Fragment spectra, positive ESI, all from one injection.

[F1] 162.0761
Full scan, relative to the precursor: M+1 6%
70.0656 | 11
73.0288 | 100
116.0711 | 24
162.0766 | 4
The ion is C6H12NO4+. Estimated probability 0.99. tR 9.5 min. Energy setting: 35.
Annotated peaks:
  70.0656 = C4H8N+
  73.0288 = C3H5O2+
  116.0711 = C5H10NO2+
  162.0766 = C6H12NO4+ precursor

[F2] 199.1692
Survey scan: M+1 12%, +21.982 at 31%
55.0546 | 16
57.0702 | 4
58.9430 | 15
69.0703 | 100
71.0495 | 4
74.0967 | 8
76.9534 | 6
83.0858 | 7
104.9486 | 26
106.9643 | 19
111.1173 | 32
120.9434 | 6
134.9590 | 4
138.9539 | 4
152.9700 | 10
The ion is C12H23O2+. Estimated probability 1.00. tR 9.5 min. Energy setting: 35.
Annotated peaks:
  55.0546 = C4H7+
  57.0702 = C4H9+
  69.0703 = C5H9+
  71.0495 = C4H7O+
  83.0858 = C6H11+
  111.1173 = C8H15+

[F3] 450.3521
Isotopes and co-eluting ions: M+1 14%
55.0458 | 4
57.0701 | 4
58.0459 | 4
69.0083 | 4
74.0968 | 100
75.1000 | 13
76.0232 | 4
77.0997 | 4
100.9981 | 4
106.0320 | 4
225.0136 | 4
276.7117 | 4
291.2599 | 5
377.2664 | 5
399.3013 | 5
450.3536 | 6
No annotation. tR 9.5 min. Energy setting: 35.

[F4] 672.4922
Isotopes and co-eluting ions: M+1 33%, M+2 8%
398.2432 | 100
No annotation. tR 9.5 min. Energy setting: 35.

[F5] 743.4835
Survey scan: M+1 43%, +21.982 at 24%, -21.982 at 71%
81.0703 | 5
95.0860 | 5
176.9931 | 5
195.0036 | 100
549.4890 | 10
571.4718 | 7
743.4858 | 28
Ion C38H73NaO10P+, likely [M+Na]+ of C38H73O10P; structure open. Estimated probability 0.99. tR 9.5 min. Energy setting: 35.
Annotated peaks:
  81.0703 = C6H9+
  95.0860 = C7H11+
  176.9931 = C3H7NaO5P+
  195.0036 = C3H9NaO6P+
  571.4718 = C35H64NaO4+
  743.4858 = C38H73NaO10P+ precursor

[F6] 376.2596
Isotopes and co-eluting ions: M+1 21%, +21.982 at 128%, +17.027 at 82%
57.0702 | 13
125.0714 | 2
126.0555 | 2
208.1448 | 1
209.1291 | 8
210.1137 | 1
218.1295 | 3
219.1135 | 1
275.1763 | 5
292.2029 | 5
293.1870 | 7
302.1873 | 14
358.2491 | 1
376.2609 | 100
The ion is C21H34N3O3+. Likely class: Benzene and substituted derivatives. Estimated probability 0.97. tR 9.5 min. Energy setting: 35.
Annotated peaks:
  57.0702 = C4H9+
  125.0714 = C6H9N2O+
  126.0555 = C6H8NO2+
  208.1448 = C11H18N3O+
  209.1291 = C11H17N2O2+
  210.1137 = C11H16NO3+
  218.1295 = C12H16N3O+
  219.1135 = C12H15N2O2+
  275.1763 = C16H23N2O2+
  292.2029 = C16H26N3O2+
  293.1870 = C16H25N2O3+
  302.1873 = C17H24N3O2+
  376.2609 = C21H34N3O3+ precursor

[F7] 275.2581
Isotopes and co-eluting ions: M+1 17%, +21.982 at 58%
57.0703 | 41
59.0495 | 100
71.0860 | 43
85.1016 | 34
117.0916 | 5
Ion C16H35O3+, likely [M+H]+ of C16H34O3; structure open. Estimated probability 0.99. tR 9.5 min. Energy setting: 35.
Ranked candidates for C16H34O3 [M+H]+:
  11% 1-(1-decoxypropan-2-yloxy)propan-2-ol, CCCCCCCCCCOCC(C)OCC(C)O
  8% CC(C)CCCC(C)CCOCC(C)OCC(C)O (in silico)
  81% something else
Annotated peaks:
  57.0703 = C4H9+
  59.0495 = C3H7O+
  71.0860 = C5H11+
  85.1016 = C6H13+
  117.0916 = C6H13O2+

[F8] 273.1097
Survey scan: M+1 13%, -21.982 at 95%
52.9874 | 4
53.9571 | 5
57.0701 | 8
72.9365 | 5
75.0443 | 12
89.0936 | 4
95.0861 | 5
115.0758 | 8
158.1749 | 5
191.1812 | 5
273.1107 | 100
Ion C14H18NaO4+, likely [M+Na]+ of C14H18O4; structure open. This ion alone may not settle the call. Estimated probability 0.91. tR 9.5 min. Energy setting: 35.
Annotated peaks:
  57.0701 = C4H9+
  75.0443 = C3H7O2+
  95.0861 = C7H11+
  115.0758 = C6H11O2+
  273.1107 = C14H18NaO4+ precursor

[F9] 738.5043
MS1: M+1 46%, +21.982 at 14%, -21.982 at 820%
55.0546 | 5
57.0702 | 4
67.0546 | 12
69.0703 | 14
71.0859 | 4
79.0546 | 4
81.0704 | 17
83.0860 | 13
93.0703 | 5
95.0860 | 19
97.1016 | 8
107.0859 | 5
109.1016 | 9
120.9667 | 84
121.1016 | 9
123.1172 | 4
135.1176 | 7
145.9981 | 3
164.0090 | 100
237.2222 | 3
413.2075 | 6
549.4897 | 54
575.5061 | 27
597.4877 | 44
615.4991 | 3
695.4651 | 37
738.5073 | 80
Ion C39H74NNaO8P+, likely [M+Na]+ of C39H74NO8P; structure open. Likely class: Glycerophospholipids. Estimated probability 0.93. tR 9.6 min. Energy setting: 35.
Annotated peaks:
  55.0546 = C4H7+
  57.0702 = C4H9+
  67.0546 = C5H7+
  69.0703 = C5H9+
  79.0546 = C6H7+
  81.0704 = C6H9+
  83.0860 = C6H11+
  93.0703 = C7H9+
  95.0860 = C7H11+
  97.1016 = C7H13+
  107.0859 = C8H11+
  109.1016 = C8H13+
  121.1016 = C9H13+
  135.1176 = C10H15+
  164.0090 = C2H8NNaO4P+
  413.2075 = C19H35NaO6P+
  575.5061 = C37H67O4+
  597.4877 = C37H66NaO4+
  695.4651 = C37H69NaO8P+
  738.5073 = C39H74NNaO8P+ precursor

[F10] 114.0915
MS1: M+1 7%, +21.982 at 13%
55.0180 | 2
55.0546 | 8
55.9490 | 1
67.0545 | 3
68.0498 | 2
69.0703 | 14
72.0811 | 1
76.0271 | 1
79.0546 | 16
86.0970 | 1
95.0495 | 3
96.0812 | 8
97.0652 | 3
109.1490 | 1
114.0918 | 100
The ion is C6H12NO+. Estimated probability 1.00. tR 9.6 min. Energy setting: 35.
Annotated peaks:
  55.0180 = C3H3O+
  55.0546 = C4H7+
  67.0545 = C5H7+
  68.0498 = C4H6N+
  69.0703 = C5H9+
  72.0811 = C4H10N+
  79.0546 = C6H7+
  86.0970 = C5H12N+
  96.0812 = C6H10N+
  97.0652 = C6H9O+
  114.0918 = C6H12NO+ precursor

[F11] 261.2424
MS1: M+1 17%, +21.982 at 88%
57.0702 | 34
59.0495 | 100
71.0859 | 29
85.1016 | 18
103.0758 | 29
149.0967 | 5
Ion C15H33O3+, likely [M+H]+ of C15H32O3; structure open. Likely class: Organooxygen compounds. Estimated probability 0.97. tR 9.6 min. Energy setting: 35.
Ranked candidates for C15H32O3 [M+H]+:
  45% 1-[2-(2-methoxyethoxy)ethoxy]decane, CCCCCCCCCCOCCOCCOC
  55% something else
Annotated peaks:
  57.0702 = C4H9+
  59.0495 = C3H7O+
  71.0859 = C5H11+
  85.1016 = C6H13+
  103.0758 = C5H11O2+

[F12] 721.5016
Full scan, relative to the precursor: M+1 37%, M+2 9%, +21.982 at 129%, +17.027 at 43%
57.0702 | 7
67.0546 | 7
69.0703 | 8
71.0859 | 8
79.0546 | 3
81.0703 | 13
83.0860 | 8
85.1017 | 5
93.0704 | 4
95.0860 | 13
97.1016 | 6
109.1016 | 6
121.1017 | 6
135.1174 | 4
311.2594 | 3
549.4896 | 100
Ion C38H74O10P+, likely [M+H]+ of C38H73O10P; structure open. Estimated probability 0.97. tR 9.6 min. Energy setting: 35.
Annotated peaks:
  57.0702 = C4H9+
  67.0546 = C5H7+
  69.0703 = C5H9+
  71.0859 = C5H11+
  81.0703 = C6H9+
  83.0860 = C6H11+
  85.1017 = C6H13+
  95.0860 = C7H11+
  97.1016 = C7H13+
  109.1016 = C8H13+
  121.1017 = C9H13+
  135.1174 = C10H15+
  549.4896 = C35H65O4+

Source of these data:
Species: Vibrio cholerae
Acquired on: Thermo Fusion Orbitrap
This injection: material: bacterial cells; method: rp pos; strain: N16961 background; factor: mutanat; sample source: Bacterial origin
Dataset: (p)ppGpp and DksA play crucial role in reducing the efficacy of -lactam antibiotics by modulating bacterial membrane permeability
